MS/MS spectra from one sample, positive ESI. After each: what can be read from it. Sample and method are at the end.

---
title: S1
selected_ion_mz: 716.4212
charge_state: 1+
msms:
  158.1174: 100  # C8H16NO2+
  116.0706: 19  # C5H10NO2+
  116.1072: 15  # C6H14NO+
  98.0967: 13  # C6H12N+
  83.0497: 10  # C5H7O+
  123.0804: 8  # C8H11O+
  72.0812: 7  # C4H10N+
  113.0599: 6  # C6H9O2+
  574.3580: 4
  87.0448: 2
C36H62NO13+; most likely C36H61NO13 as [M+H]+. No structure assigned. Likely class: Organooxygen compounds. Observed at 4.2 min.

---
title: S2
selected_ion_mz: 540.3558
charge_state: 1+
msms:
  158.1174: 100  # C8H16NO2+
  116.1071: 24  # C6H14NO+
  116.0707: 23  # C5H10NO2+
  98.0967: 17  # C6H12N+
  123.0804: 14  # C8H11O+
  72.0813: 11  # C4H10N+
  113.0598: 7  # C6H9O2+
  233.1533: 7  # C15H21O2+
  87.0444: 5  # C4H7O2+
  97.0651: 4  # C6H9O+
Composition C29H50NO8+; not identified further. Likely class: Organooxygen compounds. Observed at 4.2 min.

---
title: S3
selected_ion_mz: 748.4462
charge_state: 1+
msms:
  158.1174: 100  # C8H16NO2+
  116.0707: 20  # C5H10NO2+
  98.0967: 16  # C6H12N+
  116.1071: 8  # C6H14NO+
  72.0813: 7  # C4H10N+
  113.0598: 7  # C6H9O2+
  123.0805: 7  # C8H11O+
  159.1207: 4
  480.2948: 4
  87.0444: 3
C37H66NO14+; most likely C37H65NO14 as [M+H]+. No structure assigned. Likely class: Organooxygen compounds. Observed at 4.3 min.
Structure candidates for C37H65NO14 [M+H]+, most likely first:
0.49 erythromycin E, CCC1OC(=O)C2COC3(CC(C)(OC)C(O)C(C)O3)OC2C(C)C(OC2OC(C)CC(N(C)C)C2O)C(C)(O)CC(C)C(=O)C(C)C(O)C1(C)O
0.51 other

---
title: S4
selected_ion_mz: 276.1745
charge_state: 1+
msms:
  276.1743: 100  # precursor
  231.1165: 33  # C18H15+ loss of C2H7N
  216.0930: 21  # C17H12+•
  58.0658: 18  # C3H8N+
  84.0812: 14  # C5H10N+
  191.0853: 11  # C15H11+ loss of C5H11N
  205.1010: 10  # C16H13+ loss of C4H9N
  215.0851: 4
  229.1009: 3
  115.0543: 3  # C9H7+
C20H22N+; most likely C20H21N as [M+H]+. No structure assigned. Likely class: Dibenzocycloheptenes. Observed at 4.5 min.
Structure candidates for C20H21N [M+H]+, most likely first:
0.47 cyclobenzaprine, CN(C)CCC=C1c2ccccc2C=Cc2ccccc21
0.06 CN(C)CCC=C1C=c2ccccc2=Cc2ccccc21
0.47 other

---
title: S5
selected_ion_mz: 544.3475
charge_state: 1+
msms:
  144.1018: 100  # C7H14NO2+
  102.0553: 19  # C4H8NO2+
  102.0916: 17  # C5H12NO+
  84.0812: 11  # C5H10N+
  123.0805: 11  # C8H11O+
  58.0658: 8  # C3H8N+
  233.1535: 6  # C15H21O2+
  87.0445: 6  # C4H7O2+
  100.0760: 5  # C5H10NO+
  74.0606: 5  # C3H8NO+
Composition C28H50NO9+; not identified further. Likely class: Organooxygen compounds. Observed at 4.5 min.

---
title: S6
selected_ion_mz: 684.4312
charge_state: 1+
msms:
  158.1174: 100  # C8H16NO2+
  127.0753: 34  # C7H11O2+
  83.0496: 25  # C5H7O+
  116.1071: 22  # C6H14NO+
  116.0707: 15  # C5H10NO2+
  98.0967: 11  # C6H12N+
  123.0805: 10  # C8H11O+
  72.0813: 7  # C4H10N+
  540.3522: 7  # C29H50NO8+
  522.3416: 6  # C29H48NO7+
C36H62NO11+; most likely C36H61NO11 as [M+H]+. No structure assigned. Likely class: Organooxygen compounds. Observed at 4.6 min.

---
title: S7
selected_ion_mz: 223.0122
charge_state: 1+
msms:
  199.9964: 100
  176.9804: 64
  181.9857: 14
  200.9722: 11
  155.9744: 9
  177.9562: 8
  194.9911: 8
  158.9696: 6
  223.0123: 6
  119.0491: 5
Unassigned. Observed at 4.6 min.

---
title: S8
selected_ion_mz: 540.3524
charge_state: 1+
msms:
  158.1174: 100  # C8H16NO2+
  116.0707: 25  # C5H10NO2+
  116.1071: 21  # C6H14NO+
  98.0967: 19  # C6H12N+
  123.0804: 16  # C8H11O+
  72.0813: 13  # C4H10N+
  113.0598: 8  # C6H9O2+
  233.1533: 7  # C15H21O2+
  87.0443: 5  # C4H7O2+
  97.0652: 4  # C6H9O+
Composition C29H50NO8+; not identified further. Likely class: Organooxygen compounds. Observed at 4.6 min.

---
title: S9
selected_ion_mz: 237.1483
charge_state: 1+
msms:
  191.1429: 100  # C13H19O+ loss of CH2O2
  219.1376: 37  # C14H19O2+ loss of H2O
  237.1468: 29  # precursor
  193.1588: 17  # C13H21O+ loss of CO2
  109.0649: 14  # C7H9O+
  57.0706: 10
  163.0751: 9
  201.1266: 8
  135.0803: 8
  173.1327: 7  # C13H17+ loss of CH2O2 + H2O
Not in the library, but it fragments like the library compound (CC(C(=O)O)=C1CCC2(C)CCC(O)C(C)C2C1=O) offset by -30.0106 = -CH2O. Ion C14H21O3+, neutral C14H20O3. The link is tentative. Observed at 5.1 min.

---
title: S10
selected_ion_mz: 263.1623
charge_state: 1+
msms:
  263.1617: 100  # precursor
  81.0703: 7  # C6H9+
  95.0859: 7  # C7H11+
  132.9870: 7
  57.0706: 4  # C4H9+
  93.0699: 3  # C7H9+
  109.1013: 3  # C8H13+
  84.9604: 3
  107.0859: 2  # C8H11+
  109.0651: 2  # C7H9O+
Composition C14H24NaO3+; not identified further. This ion alone may not settle the call. Observed at 5.4 min.

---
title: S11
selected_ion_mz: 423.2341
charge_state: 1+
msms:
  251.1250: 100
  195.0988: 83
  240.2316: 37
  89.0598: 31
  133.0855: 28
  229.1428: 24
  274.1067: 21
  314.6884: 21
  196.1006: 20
Unassigned. Observed at 5.6 min.

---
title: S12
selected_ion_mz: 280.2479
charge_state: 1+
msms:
  151.0964: 100  # C6H15O4+
  89.0601: 73
  57.0706: 33  # C4H9+
  71.0861: 29  # C5H11+
  82.9454: 25
  150.0268: 22
  149.0232: 18
  95.0858: 15  # C7H11+
  257.9668: 14
  133.0857: 14
C14H34NO4+; most likely C14H30O4 as [M+NH4]+. No structure assigned. Likely class: Organooxygen compounds. Observed at 5.6 min.
Structure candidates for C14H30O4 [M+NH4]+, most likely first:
0.27 2-[2-(2-octoxyethoxy)ethoxy]ethanol, CCCCCCCCOCCOCCOCCO
0.07 2-[2-(2-octan-2-yloxyethoxy)ethoxy]ethanol, CCCCCCC(C)OCCOCCOCCO
0.05 2-[2-(2-octan-3-yloxyethoxy)ethoxy]ethanol, CCCCCC(CC)OCCOCCOCCO
0.61 other

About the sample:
Acquired on: Q Exactive
Study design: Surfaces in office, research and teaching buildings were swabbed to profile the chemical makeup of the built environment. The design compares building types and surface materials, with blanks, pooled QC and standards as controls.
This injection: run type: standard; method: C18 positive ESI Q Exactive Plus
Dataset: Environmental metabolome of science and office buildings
